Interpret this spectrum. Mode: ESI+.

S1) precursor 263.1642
105.070 346 C8H9+
109.102 456 C8H13+
119.086 366 C9H11+
133.101 348
189.128 392 C13H17O+ loss of C3H6O2
203.107 448 C13H15O2+ loss of C3H8O
203.143 367 C14H19O+ loss of C2H4O2
245.116 346
245.153 454 C16H21O2+ loss of H2O
263.165 999 C16H23O3+ (precursor)
-> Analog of Damsin (C=C1C(=O)OC2C1CCC(C)C1CCC(=O)C12C); mass difference +14.0157, +CH2. So [M+H]+ of C16H22O3. Likely change: one more CH2 (methylated form or homolog). Treat the relationship as a lead only. tR 9.4 min.

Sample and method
Source given for the study: environmental samples
Acquired on: Q Exactive
Preparation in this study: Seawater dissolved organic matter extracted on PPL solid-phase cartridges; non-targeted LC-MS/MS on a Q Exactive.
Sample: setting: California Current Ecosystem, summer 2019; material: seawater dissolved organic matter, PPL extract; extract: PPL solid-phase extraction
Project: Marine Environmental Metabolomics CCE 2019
